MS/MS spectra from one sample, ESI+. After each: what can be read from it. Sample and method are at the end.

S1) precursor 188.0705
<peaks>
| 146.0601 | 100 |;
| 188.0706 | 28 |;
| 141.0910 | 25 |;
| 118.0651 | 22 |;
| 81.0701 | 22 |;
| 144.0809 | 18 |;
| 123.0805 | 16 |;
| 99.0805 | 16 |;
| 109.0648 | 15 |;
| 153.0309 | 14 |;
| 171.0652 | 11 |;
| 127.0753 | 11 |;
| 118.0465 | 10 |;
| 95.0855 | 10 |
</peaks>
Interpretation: Ion formula C11H10NO2+; adduct and structure open. RT = 1.0 min.
Annotated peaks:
- 188.0706: C11H10NO2+ precursor
- 146.0601: C9H8NO+ loss of C2H2O
- 144.0809: C10H10N+ loss of CO2
- 118.0651: C8H8N+ loss of C3H2O2

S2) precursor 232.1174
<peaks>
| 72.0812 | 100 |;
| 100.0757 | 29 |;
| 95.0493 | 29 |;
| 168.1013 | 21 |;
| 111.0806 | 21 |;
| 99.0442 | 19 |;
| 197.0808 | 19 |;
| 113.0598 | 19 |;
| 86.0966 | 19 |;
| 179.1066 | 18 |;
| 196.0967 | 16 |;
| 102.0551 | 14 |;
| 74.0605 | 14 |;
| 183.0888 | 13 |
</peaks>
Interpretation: Ion formula C10H18NO5+; adduct and structure open. RT = 1.4 min.
Annotated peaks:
- 197.0808: C10H13O4+ loss of H2O + NH3
- 196.0967: C10H14NO3+ loss of 2 H2O
- 183.0888: C9H13NO3+•
- 168.1013: C9H14NO2+ loss of CH2O2 + H2O
- 113.0598: C6H9O2+
- 111.0806: C7H11O+
- 102.0551: C4H8NO2+
- 100.0757: C5H10NO+
- 99.0442: C5H7O2+
- 95.0493: C6H7O+
- 86.0966: C5H12N+
- 74.0605: C3H8NO+
- 72.0812: C4H10N+

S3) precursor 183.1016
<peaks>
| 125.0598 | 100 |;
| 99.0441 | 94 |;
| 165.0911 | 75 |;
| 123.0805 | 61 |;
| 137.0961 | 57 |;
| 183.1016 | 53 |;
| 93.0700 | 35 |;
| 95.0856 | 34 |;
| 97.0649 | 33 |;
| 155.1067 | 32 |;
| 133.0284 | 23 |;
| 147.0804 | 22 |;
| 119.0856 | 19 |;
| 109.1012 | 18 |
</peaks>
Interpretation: Ion formula C10H15O3+; adduct and structure open. RT = 1.4 min.
Annotated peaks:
- 183.1016: C10H15O3+ precursor
- 165.0911: C10H13O2+ loss of H2O
- 155.1067: C9H15O2+ loss of CO
- 147.0804: C10H11O+ loss of 2 H2O
- 137.0961: C9H13O+ loss of CH2O2
- 125.0598: C7H9O2+ loss of C3H6O
- 123.0805: C8H11O+ loss of C2H4O2
- 119.0856: C9H11+ loss of CH2O2 + H2O
- 109.1012: C8H13+ loss of C2H2O3
- 99.0441: C5H7O2+ loss of C5H8O
- 97.0649: C6H9O+ loss of C4H6O2
- 95.0856: C7H11+ loss of C3H4O3
- 93.0700: C7H9+ loss of C3H6O3

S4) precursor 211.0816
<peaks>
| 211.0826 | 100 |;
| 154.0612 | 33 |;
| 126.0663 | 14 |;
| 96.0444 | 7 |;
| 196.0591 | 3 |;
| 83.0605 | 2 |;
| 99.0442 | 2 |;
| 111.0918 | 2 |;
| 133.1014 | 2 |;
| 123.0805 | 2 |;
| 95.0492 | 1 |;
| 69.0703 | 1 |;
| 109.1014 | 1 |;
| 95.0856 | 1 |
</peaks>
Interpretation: Likely formula C8H10N4O3 ([M+H]+, ion C8H11N4O3+). Class: Imidazopyrimidines. RT = 1.2 min.
Possible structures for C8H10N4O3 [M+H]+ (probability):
- 0.27 1,3,7-trimethyluric acid, Cn1c(=O)c2c(nc(O)n2C)n(C)c1=O
- 0.15 1,7,9-trimethyl-3H-purine-2,6,8-trione, Cn1c(=O)[nH]c2c(c1=O)n(C)c(=O)n2C
- 0.07 1,3,9-trimethyluric acid, Cn1c(=O)c2[nH]c(=O)n(C)c2n(C)c1=O
- 0.51 something else
Annotated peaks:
- 211.0826: C8H11N4O3+ precursor
- 154.0612: C6H8N3O2+ loss of C2H3NO
- 126.0663: C5H8N3O+ loss of C3H3NO2
- 111.0918: C6H11N2+ loss of C2N2O3
- 99.0442: C5H7O2+
- 96.0444: C5H6NO+
- 95.0492: C6H7O+
- 83.0605: C4H7N2+
- 69.0703: C5H9+

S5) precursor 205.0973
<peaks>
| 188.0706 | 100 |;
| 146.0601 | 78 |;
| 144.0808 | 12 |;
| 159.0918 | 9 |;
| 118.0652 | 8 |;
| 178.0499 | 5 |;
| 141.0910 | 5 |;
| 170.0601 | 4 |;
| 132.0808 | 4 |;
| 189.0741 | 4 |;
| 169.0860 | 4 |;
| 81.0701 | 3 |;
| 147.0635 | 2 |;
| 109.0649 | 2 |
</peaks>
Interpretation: Neutral formula C11H12N2O2 ([M+H]+); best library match Tryptophan, SMILES NC(Cc1c[nH]c2ccccc12)C(=O)O. Could also be O=C(O)CNCc1c[nH]c2ccccc12. (Organoheterocyclic compounds > Indoles and derivatives). RT = 1.0 min.
Annotated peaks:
- 188.0706: C11H10NO2+ loss of NH3
- 170.0601: C11H8NO+ loss of H2O + NH3
- 159.0918: C10H11N2+ loss of CH2O2
- 146.0601: C9H8NO+ loss of C2H5NO
- 144.0808: C10H10N+ loss of CH3NO2
- 132.0808: C9H10N+ loss of C2H3NO2
- 118.0652: C8H8N+ loss of C3H5NO2

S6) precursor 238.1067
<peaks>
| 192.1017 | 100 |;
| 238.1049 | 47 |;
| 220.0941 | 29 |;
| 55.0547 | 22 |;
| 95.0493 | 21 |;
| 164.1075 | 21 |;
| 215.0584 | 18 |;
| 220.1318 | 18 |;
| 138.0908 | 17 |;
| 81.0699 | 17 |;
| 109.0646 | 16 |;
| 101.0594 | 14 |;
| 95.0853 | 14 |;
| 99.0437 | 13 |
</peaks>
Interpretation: Likely formula C12H15NO4 ([M+H]+, ion C12H16NO4+). RT = 1.3 min.
Possible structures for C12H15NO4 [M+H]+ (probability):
- 0.06 CC(C(=O)O)N1C(=O)C2C3CCC(C3)C2C1=O
- 0.05 CC(C)=CC=C1C=C(C(=O)O)NC(C(=O)O)C1
- 0.89 something else
Annotated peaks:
- 238.1049: C12H16NO4+ precursor
- 192.1017: C11H14NO2+ loss of CH2O2
- 164.1075: C10H14NO+ loss of C2H2O3
- 138.0908: C8H12NO+
- 109.0646: C7H9O+
- 101.0594: C5H9O2+
- 99.0437: C5H7O2+
- 95.0853: C7H11+
- 95.0493: C6H7O+
- 81.0699: C6H9+
- 55.0547: C4H7+

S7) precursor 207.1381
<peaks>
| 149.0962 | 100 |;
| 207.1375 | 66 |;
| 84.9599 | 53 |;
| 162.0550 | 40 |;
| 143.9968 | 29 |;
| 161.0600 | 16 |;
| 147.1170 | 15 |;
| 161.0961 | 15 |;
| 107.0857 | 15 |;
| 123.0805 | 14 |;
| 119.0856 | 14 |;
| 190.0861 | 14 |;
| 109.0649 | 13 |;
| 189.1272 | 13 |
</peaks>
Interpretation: Ion formula C13H19O2+; adduct and structure open. RT = 1.5 min.
Annotated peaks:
- 207.1375: C13H19O2+ precursor
- 189.1272: C13H17O+ loss of H2O
- 161.0961: C11H13O+ loss of C2H6O
- 149.0962: C10H13O+ loss of C3H6O
- 147.1170: C11H15+ loss of C2H4O2
- 123.0805: C8H11O+ loss of C5H8O
- 119.0856: C9H11+ loss of C4H8O2
- 109.0649: C7H9O+ loss of C6H10O
- 107.0857: C8H11+

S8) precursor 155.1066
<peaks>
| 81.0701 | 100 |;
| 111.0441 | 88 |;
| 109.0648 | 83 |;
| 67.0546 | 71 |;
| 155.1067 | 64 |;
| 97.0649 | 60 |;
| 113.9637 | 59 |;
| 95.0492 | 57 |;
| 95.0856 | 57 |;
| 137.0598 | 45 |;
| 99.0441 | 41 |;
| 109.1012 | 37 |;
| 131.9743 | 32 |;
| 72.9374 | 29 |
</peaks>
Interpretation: Likely formula C9H14O2 ([M+H]+, ion C9H15O2+). RT = 1.2 min.
Possible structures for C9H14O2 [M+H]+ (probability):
- 0.06 4-methyloct-3-ene-2,7-dione, CC(=O)C=C(C)CCC(C)=O
- 0.06 3-methyloct-3-ene-2,7-dione, CC(=O)CCC=C(C)C(C)=O
- 0.88 something else
Annotated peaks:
- 155.1067: C9H15O2+ precursor
- 111.0441: C6H7O2+ loss of C3H8
- 109.1012: C8H13+ loss of CH2O2
- 109.0648: C7H9O+ loss of C2H6O
- 99.0441: C5H7O2+ loss of C4H8
- 97.0649: C6H9O+ loss of C3H6O
- 95.0856: C7H11+ loss of C2H4O2
- 95.0492: C6H7O+ loss of C3H8O
- 81.0701: C6H9+ loss of C3H6O2
- 67.0546: C5H7+ loss of C4H8O2

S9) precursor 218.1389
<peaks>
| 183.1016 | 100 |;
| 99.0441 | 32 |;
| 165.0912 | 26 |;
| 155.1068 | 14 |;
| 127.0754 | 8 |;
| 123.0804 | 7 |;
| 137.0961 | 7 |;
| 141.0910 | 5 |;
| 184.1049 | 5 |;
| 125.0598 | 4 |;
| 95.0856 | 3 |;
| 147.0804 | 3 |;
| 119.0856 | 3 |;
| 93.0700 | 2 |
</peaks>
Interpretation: Likely formula C10H16O4 ([M+NH4]+, ion C10H20NO4+). RT = 1.4 min.
Possible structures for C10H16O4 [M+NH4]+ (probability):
- 0.18 6,9-dioxo-decanoic acid, CC(=O)CCC(=O)CCCCC(=O)O
- 0.82 something else
Annotated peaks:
- 183.1016: C10H15O3+ loss of H2O + NH3
- 165.0912: C10H13O2+ loss of 2 H2O + NH3
- 155.1068: C9H15O2+ loss of CH5NO2
- 141.0910: C8H13O2+ loss of C2H7NO2
- 137.0961: C9H13O+ loss of CH7NO3
- 127.0754: C7H11O2+ loss of C3H9NO2
- 125.0598: C7H9O2+ loss of C3H11NO2
- 123.0804: C8H11O+ loss of C2H9NO3
- 99.0441: C5H7O2+

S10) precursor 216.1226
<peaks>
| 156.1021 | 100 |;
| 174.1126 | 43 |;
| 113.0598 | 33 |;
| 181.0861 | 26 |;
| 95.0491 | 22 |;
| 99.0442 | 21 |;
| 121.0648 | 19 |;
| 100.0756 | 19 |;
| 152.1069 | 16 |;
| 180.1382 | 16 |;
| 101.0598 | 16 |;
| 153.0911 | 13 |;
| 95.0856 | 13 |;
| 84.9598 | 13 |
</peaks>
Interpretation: Ion formula C10H18NO4+; adduct and structure open. RT = 1.1 min.
Annotated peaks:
- 181.0861: C10H13O3+ loss of H2O + NH3
- 174.1126: C8H16NO3+ loss of C2H2O
- 156.1021: C8H14NO2+ loss of C2H4O2
- 153.0911: C9H13O2+ loss of CH5NO2
- 152.1069: C9H14NO+ loss of CH2O2 + H2O
- 121.0648: C8H9O+ loss of C2H9NO3
- 113.0598: C6H9O2+
- 101.0598: C5H9O2+
- 100.0756: C5H10NO+
- 99.0442: C5H7O2+
- 95.0856: C7H11+
- 95.0491: C6H7O+

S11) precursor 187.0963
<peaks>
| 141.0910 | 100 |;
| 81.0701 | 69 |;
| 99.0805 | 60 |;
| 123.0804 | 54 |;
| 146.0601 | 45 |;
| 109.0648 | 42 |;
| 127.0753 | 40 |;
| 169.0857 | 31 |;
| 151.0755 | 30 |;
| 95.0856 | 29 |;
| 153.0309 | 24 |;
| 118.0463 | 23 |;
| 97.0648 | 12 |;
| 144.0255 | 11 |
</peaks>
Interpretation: Likely formula C9H14O4 ([M+H]+, ion C9H15O4+). RT = 0.9 min.
Annotated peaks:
- 169.0857: C9H13O3+ loss of H2O
- 151.0755: C9H11O2+ loss of 2 H2O
- 141.0910: C8H13O2+ loss of CH2O2
- 127.0753: C7H11O2+ loss of C2H4O2
- 123.0804: C8H11O+ loss of CH2O2 + H2O
- 109.0648: C7H9O+ loss of C2H6O3
- 99.0805: C6H11O+ loss of C3H4O3
- 97.0648: C6H9O+ loss of C3H6O3
- 95.0856: C7H11+ loss of C2H4O4
- 81.0701: C6H9+

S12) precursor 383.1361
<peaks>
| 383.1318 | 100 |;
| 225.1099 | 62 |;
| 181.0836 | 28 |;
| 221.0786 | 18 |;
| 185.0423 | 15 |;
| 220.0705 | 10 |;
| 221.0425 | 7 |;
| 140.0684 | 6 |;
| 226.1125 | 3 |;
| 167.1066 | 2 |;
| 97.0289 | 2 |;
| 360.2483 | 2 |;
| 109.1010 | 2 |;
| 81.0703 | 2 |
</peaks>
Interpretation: No confident match or formula. RT = 1.1 min

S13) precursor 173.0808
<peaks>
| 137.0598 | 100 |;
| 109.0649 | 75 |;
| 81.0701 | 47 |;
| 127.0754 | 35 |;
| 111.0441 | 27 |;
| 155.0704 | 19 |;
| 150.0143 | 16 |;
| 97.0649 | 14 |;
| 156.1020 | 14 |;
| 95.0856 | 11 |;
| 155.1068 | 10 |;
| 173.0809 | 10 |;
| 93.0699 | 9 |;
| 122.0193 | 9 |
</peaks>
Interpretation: Ion formula C8H13O4+; adduct and structure open. RT = 1.2 min.
Annotated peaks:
- 173.0809: C8H13O4+ precursor
- 155.0704: C8H11O3+ loss of H2O
- 137.0598: C8H9O2+ loss of 2 H2O
- 127.0754: C7H11O2+ loss of CH2O2
- 111.0441: C6H7O2+ loss of C2H6O2
- 109.0649: C7H9O+ loss of CH2O2 + H2O
- 97.0649: C6H9O+ loss of C2H4O3
- 95.0856: C7H11+ loss of CH2O4
- 93.0699: C7H9+ loss of CH4O4
- 81.0701: C6H9+ loss of C2H4O4

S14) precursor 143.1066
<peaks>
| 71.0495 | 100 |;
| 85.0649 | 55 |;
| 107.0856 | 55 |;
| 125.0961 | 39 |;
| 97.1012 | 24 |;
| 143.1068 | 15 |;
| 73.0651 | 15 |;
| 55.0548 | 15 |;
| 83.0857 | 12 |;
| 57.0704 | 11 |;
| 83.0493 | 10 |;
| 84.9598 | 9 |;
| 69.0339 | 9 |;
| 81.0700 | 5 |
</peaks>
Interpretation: Ion formula C8H15O2+; adduct and structure open. RT = 0.9 min.
Annotated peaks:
- 143.1068: C8H15O2+ precursor
- 107.0856: C8H11+ loss of 2 H2O
- 97.1012: C7H13+ loss of CH2O2
- 85.0649: C5H9O+ loss of C3H6O
- 83.0857: C6H11+ loss of C2H4O2
- 83.0493: C5H7O+ loss of C3H8O
- 81.0700: C6H9+ loss of C2H6O2
- 73.0651: C4H9O+ loss of C4H6O
- 71.0495: C4H7O+ loss of C4H8O
- 69.0339: C4H5O+ loss of C4H10O
- 57.0704: C4H9+ loss of C4H6O2
- 55.0548: C4H7+ loss of C4H8O2

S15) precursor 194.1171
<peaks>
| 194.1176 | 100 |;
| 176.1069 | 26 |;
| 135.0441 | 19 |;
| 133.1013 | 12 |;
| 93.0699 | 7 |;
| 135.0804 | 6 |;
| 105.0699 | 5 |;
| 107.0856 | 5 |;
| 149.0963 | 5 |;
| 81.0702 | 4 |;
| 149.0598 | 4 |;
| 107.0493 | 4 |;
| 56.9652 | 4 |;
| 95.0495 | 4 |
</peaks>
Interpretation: Ion formula C11H16NO2+; adduct and structure open. RT = 1.1 min.
Annotated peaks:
- 194.1176: C11H16NO2+ precursor
- 176.1069: C11H14NO+ loss of H2O
- 149.0963: C10H13O+ loss of CH3NO
- 149.0598: C9H9O2+ loss of C2H7N
- 135.0804: C9H11O+ loss of C2H5NO
- 135.0441: C8H7O2+ loss of C3H9N
- 107.0856: C8H11+ loss of C3H5NO2
- 107.0493: C7H7O+ loss of C4H9NO
- 105.0699: C8H9+ loss of C3H7NO2
- 95.0495: C6H7O+ loss of C5H9NO
- 93.0699: C7H9+
- 81.0702: C6H9+

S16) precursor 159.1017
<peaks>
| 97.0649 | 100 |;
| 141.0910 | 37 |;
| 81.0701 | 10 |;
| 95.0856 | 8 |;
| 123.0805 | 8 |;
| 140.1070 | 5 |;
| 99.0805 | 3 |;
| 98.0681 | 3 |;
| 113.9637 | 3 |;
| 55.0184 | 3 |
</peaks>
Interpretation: Likely formula C8H14O3 ([M+H]+, ion C8H15O3+). RT = 1.2 min.
Annotated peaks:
- 141.0910: C8H13O2+ loss of H2O
- 123.0805: C8H11O+ loss of 2 H2O
- 97.0649: C6H9O+ loss of C2H6O2
- 95.0856: C7H11+ loss of CH2O2 + H2O
- 81.0701: C6H9+ loss of C2H6O3

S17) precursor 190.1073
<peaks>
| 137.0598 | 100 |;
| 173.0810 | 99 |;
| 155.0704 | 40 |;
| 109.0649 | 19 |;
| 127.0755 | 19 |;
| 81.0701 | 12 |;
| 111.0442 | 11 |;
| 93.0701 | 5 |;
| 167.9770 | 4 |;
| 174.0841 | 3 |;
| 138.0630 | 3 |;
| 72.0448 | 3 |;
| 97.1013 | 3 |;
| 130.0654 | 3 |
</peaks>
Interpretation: Ion formula C8H16NO4+; adduct and structure open. RT = 1.4 min.
Annotated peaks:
- 173.0810: C8H13O4+ loss of NH3
- 155.0704: C8H11O3+ loss of H2O + NH3
- 137.0598: C8H9O2+ loss of 2 H2O + NH3
- 127.0755: C7H11O2+ loss of CH5NO2
- 111.0442: C6H7O2+ loss of C2H9NO2
- 109.0649: C7H9O+ loss of CH7NO3
- 93.0701: C7H9+ loss of CH7NO4
- 81.0701: C6H9+

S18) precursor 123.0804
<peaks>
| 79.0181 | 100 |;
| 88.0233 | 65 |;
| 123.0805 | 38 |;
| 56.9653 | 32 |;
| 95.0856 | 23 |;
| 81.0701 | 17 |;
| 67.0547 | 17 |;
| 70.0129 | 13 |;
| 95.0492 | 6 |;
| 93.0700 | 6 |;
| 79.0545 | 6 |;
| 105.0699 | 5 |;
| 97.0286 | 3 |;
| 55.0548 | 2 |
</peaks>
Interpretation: Likely formula C8H10O ([M+H]+, ion C8H11O+). RT = 1.3 min.
Annotated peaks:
- 123.0805: C8H11O+ precursor
- 105.0699: C8H9+ loss of H2O
- 95.0856: C7H11+ loss of CO
- 95.0492: C6H7O+ loss of C2H4
- 93.0700: C7H9+ loss of CH2O
- 81.0701: C6H9+ loss of C2H2O
- 79.0545: C6H7+ loss of C2H4O
- 79.0181: C5H3O+ loss of C3H8
- 67.0547: C5H7+ loss of C3H4O

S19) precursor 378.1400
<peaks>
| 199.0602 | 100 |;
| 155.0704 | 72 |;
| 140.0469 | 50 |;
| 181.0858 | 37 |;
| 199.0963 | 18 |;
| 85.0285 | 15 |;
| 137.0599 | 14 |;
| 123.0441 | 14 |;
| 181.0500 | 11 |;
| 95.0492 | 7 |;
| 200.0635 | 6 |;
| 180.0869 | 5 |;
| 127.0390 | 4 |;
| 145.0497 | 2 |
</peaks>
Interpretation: [M+NH4]+ of C15H20O10: Glucosyringic acid, COc1cc(C(=O)O)cc(OC)c1OC1OC(CO)C(O)C(O)C1O, or an isomer much like it. Class: Tannins. RT = 1.0 min.
Possible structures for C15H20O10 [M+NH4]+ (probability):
- 0.35 Glucosyringic acid, COc1cc(C(=O)O)cc(OC)c1OC1OC(CO)C(O)C(O)C1O
- 0.18 Benzoic acid + 1O, 2MeO, O-Hex, COc1cc(C(=O)OC2OC(CO)C(O)C(O)C2O)cc(OC)c1O
- 0.47 something else
Annotated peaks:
- 199.0963: C10H15O4+
- 199.0602: C9H11O5+
- 181.0858: C10H13O3+
- 181.0500: C9H9O4+
- 180.0869: C6H14NO5+
- 155.0704: C8H11O3+
- 140.0469: C7H8O3+•
- 137.0599: C8H9O2+
- 127.0390: C6H7O3+
- 123.0441: C7H7O2+
- 95.0492: C6H7O+
- 85.0285: C4H5O2+

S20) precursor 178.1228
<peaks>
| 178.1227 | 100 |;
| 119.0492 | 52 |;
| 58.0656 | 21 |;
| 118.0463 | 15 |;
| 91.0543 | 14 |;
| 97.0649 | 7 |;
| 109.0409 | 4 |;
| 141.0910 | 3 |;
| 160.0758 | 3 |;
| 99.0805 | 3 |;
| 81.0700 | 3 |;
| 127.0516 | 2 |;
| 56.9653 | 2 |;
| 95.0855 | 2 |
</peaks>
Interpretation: Ion formula C11H16NO+; adduct and structure open. RT = 0.9 min.
Possible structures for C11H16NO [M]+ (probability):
- 0.16 (2-formylphenyl)methyl-trimethylazanium, C[N+](C)(C)Cc1ccccc1C=O
- 0.09 trimethyl(phenacyl)azanium, C[N+](C)(C)CC(=O)c1ccccc1
- 0.06 (3-formylphenyl)methyl-trimethylazanium, C[N+](C)(C)Cc1cccc(C=O)c1
- 0.69 something else
Annotated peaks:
- 178.1227: C11H16NO+ precursor
- 119.0492: C8H7O+ loss of C3H9N
- 99.0805: C6H11O+ loss of C5H5N
- 97.0649: C6H9O+ loss of C5H7N
- 95.0855: C7H11+ loss of C4H5NO
- 91.0543: C7H7+ loss of C4H9NO
- 81.0700: C6H9+ loss of C5H7NO
- 58.0656: C3H8N+

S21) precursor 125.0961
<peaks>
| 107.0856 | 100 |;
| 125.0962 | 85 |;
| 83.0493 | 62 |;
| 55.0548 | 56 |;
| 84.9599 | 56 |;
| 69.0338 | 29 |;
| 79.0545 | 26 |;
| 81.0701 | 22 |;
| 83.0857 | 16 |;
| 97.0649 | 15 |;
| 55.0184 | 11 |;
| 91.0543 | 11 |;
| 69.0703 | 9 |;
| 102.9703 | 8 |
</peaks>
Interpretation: Best ion formula, uncertain: C8H13O+. May be an in-source fragment. RT = 1.0 min.
Annotated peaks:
- 107.0856: C8H11+ loss of H2O
- 97.0649: C6H9O+ loss of C2H4
- 91.0543: C7H7+ loss of CH6O
- 83.0857: C6H11+ loss of C2H2O
- 83.0493: C5H7O+ loss of C3H6
- 81.0701: C6H9+ loss of C2H4O
- 79.0545: C6H7+ loss of C2H6O
- 69.0703: C5H9+ loss of C3H4O
- 69.0338: C4H5O+ loss of C4H8
- 55.0548: C4H7+ loss of C4H6O
- 55.0184: C3H3O+ loss of C5H10

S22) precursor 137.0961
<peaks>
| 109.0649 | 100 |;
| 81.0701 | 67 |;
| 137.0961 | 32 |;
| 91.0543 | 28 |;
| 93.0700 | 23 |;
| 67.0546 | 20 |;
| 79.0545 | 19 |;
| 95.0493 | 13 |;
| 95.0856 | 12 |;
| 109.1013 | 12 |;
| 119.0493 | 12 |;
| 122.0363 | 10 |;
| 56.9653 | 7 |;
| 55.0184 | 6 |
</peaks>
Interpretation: Ion formula C9H13O+; adduct and structure open. May be an in-source fragment. RT = 1.5 min.
Annotated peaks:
- 137.0961: C9H13O+ precursor
- 109.1013: C8H13+ loss of CO
- 109.0649: C7H9O+ loss of C2H4
- 95.0856: C7H11+ loss of C2H2O
- 95.0493: C6H7O+ loss of C3H6
- 93.0700: C7H9+ loss of C2H4O
- 91.0543: C7H7+ loss of C2H6O
- 81.0701: C6H9+ loss of C3H4O
- 79.0545: C6H7+ loss of C3H6O
- 67.0546: C5H7+ loss of C4H6O
- 55.0184: C3H3O+ loss of C6H10

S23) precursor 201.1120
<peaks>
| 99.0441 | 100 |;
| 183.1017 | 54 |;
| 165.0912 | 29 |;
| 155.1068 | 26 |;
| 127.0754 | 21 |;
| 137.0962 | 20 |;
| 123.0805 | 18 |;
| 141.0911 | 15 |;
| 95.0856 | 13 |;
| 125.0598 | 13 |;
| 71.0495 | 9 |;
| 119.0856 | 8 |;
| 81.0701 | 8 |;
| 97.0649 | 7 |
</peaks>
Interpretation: Likely formula C10H16O4 ([M+H]+, ion C10H17O4+). RT = 1.5 min.
Possible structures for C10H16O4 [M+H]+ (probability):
- 0.31 6,9-dioxo-decanoic acid, CC(=O)CCC(=O)CCCCC(=O)O
- 0.69 something else
Annotated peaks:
- 183.1017: C10H15O3+ loss of H2O
- 165.0912: C10H13O2+ loss of 2 H2O
- 155.1068: C9H15O2+ loss of CH2O2
- 141.0911: C8H13O2+ loss of C2H4O2
- 137.0962: C9H13O+ loss of CH2O2 + H2O
- 127.0754: C7H11O2+ loss of C3H6O2
- 125.0598: C7H9O2+ loss of C3H8O2
- 123.0805: C8H11O+ loss of C2H6O3
- 119.0856: C9H11+ loss of CH6O4
- 99.0441: C5H7O2+
- 97.0649: C6H9O+
- 95.0856: C7H11+
- 81.0701: C6H9+
- 71.0495: C4H7O+

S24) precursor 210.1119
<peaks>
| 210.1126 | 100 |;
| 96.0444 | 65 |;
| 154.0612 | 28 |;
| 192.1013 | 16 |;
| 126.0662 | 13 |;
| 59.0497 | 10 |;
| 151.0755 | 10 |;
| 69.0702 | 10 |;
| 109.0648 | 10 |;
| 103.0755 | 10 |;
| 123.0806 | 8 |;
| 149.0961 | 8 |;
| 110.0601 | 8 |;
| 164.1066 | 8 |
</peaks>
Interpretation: Ion formula C11H16NO3+; adduct and structure open. RT = 1.2 min.
Annotated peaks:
- 210.1126: C11H16NO3+ precursor
- 192.1013: C11H14NO2+ loss of H2O
- 164.1066: C10H14NO+ loss of CH2O2
- 151.0755: C9H11O2+ loss of C2H5NO
- 149.0961: C10H13O+ loss of CH3NO2
- 123.0806: C8H11O+ loss of C3H5NO2
- 110.0601: C6H8NO+
- 109.0648: C7H9O+
- 103.0755: C5H11O2+
- 96.0444: C5H6NO+
- 69.0702: C5H9+
- 59.0497: C3H7O+

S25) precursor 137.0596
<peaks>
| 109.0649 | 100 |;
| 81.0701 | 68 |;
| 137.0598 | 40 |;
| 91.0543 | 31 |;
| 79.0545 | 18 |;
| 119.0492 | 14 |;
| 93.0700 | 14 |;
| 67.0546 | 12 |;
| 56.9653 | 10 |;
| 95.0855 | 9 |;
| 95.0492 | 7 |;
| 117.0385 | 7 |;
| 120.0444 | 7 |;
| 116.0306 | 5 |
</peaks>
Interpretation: Ion formula C8H9O2+; adduct and structure open. RT = 1.3 min.
Annotated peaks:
- 137.0598: C8H9O2+ precursor
- 119.0492: C8H7O+ loss of H2O
- 109.0649: C7H9O+ loss of CO
- 95.0492: C6H7O+ loss of C2H2O
- 93.0700: C7H9+ loss of CO2
- 91.0543: C7H7+ loss of CH2O2
- 81.0701: C6H9+ loss of C2O2
- 79.0545: C6H7+ loss of C2H2O2
- 67.0546: C5H7+ loss of C3H2O2

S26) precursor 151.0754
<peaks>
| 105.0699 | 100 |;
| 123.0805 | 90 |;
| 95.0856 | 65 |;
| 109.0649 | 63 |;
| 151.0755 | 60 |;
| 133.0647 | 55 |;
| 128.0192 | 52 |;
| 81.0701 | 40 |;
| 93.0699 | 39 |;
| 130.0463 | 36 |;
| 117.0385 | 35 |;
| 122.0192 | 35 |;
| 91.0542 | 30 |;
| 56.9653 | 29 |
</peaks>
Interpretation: Ion formula C9H11O2+; adduct and structure open. RT = 1.2 min.
Annotated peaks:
- 151.0755: C9H11O2+ precursor
- 133.0647: C9H9O+ loss of H2O
- 123.0805: C8H11O+ loss of CO
- 109.0649: C7H9O+ loss of C2H2O
- 105.0699: C8H9+ loss of CH2O2
- 95.0856: C7H11+ loss of C2O2
- 93.0699: C7H9+ loss of C2H2O2
- 91.0542: C7H7+ loss of C2H4O2
- 81.0701: C6H9+ loss of C3H2O2

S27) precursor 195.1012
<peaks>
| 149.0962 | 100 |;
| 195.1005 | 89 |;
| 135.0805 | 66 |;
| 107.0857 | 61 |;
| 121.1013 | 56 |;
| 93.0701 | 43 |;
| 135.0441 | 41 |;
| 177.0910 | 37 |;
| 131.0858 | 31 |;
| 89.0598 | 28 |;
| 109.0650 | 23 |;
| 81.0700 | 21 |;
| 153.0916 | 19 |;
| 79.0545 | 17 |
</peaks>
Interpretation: Ion formula C11H15O3+; adduct and structure open. RT = 1.5 min.
Annotated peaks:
- 195.1005: C11H15O3+ precursor
- 177.0910: C11H13O2+ loss of H2O
- 153.0916: C9H13O2+ loss of C2H2O
- 149.0962: C10H13O+ loss of CH2O2
- 135.0805: C9H11O+ loss of C2H4O2
- 135.0441: C8H7O2+ loss of C3H8O
- 131.0858: C10H11+ loss of CH2O2 + H2O
- 109.0650: C7H9O+ loss of C4H6O2
- 107.0857: C8H11+ loss of C3H4O3
- 93.0701: C7H9+
- 81.0700: C6H9+
- 79.0545: C6H7+

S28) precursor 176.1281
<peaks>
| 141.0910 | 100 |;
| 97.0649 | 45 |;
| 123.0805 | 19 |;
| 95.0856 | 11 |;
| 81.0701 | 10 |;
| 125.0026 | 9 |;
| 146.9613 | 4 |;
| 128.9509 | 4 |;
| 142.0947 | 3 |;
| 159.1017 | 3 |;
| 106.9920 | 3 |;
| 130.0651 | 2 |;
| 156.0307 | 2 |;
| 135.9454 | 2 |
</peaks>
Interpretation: Likely formula C8H14O3 ([M+NH4]+, ion C8H18NO3+). RT = 1.3 min.
Possible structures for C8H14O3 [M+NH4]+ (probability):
- 0.05 5-ethyl-5-[(1R)-1-hydroxyethyl]oxolan-2-one, CCC1(C(C)O)CCC(=O)O1
- 0.05 4-ethyl-5-oxohexanoic acid, CCC(CCC(=O)O)C(C)=O
- 0.04 6-(1-hydroxyethyl)-5-methyloxan-2-one, CC(O)C1OC(=O)CCC1C
- 0.86 something else
Annotated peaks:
- 141.0910: C8H13O2+ loss of H2O + NH3
- 123.0805: C8H11O+ loss of 2 H2O + NH3
- 97.0649: C6H9O+ loss of C2H9NO2
- 95.0856: C7H11+ loss of CH7NO3
- 81.0701: C6H9+ loss of C2H9NO3

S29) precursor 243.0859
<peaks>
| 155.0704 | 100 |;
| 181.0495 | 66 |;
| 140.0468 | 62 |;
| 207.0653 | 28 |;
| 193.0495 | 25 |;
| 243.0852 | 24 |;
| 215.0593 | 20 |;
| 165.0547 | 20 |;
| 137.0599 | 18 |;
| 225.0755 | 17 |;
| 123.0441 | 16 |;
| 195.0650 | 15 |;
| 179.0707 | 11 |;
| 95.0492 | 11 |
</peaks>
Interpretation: Likely formula C11H14O6 ([M+H]+, ion C11H15O6+). Class: Organooxygen compounds. RT = 1.0 min.
Possible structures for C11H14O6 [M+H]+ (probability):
- 0.48 2,3-dihydroxy-1-(4-hydroxy-3,5-dimethoxyphenyl)propan-1-one, COc1cc(C(=O)C(O)CO)cc(OC)c1O
- 0.04 methyl 2-hydroxy-2-(4-hydroxy-3,5-dimethoxyphenyl)acetate, COC(=O)C(O)c1cc(OC)c(O)c(OC)c1
- 0.48 something else
Annotated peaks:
- 243.0852: C11H15O6+ precursor
- 225.0755: C11H13O5+ loss of H2O
- 207.0653: C11H11O4+ loss of 2 H2O
- 195.0650: C10H11O4+ loss of CH4O2
- 193.0495: C10H9O4+ loss of CH6O2
- 181.0495: C9H9O4+ loss of C2H6O2
- 179.0707: C10H11O3+ loss of CH2O2 + H2O
- 165.0547: C9H9O3+ loss of C2H6O3
- 155.0704: C8H11O3+ loss of C3H4O3
- 140.0468: C7H8O3+•
- 137.0599: C8H9O2+
- 123.0441: C7H7O2+
- 95.0492: C6H7O+

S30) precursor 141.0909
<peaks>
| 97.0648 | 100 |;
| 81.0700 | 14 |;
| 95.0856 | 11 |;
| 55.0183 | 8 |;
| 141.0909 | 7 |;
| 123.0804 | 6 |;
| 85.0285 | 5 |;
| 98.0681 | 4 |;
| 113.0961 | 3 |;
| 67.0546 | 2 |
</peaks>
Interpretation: Ion formula C8H13O2+; adduct and structure open. RT = 1.2 min.
Annotated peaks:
- 141.0909: C8H13O2+ precursor
- 123.0804: C8H11O+ loss of H2O
- 97.0648: C6H9O+ loss of C2H4O
- 95.0856: C7H11+ loss of CH2O2
- 85.0285: C4H5O2+ loss of C4H8
- 81.0700: C6H9+ loss of C2H4O2
- 55.0183: C3H3O+ loss of C5H10O

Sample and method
Sample origin: Homo sapiens
Instrument: Q Exactive
Material: feces
Clinical group: healthy
Method: C18 positive ESI, Q Exactive
Extract: ethanol-water (9:1)
Dataset: Amerindians UrbanizationGradient
MassIVE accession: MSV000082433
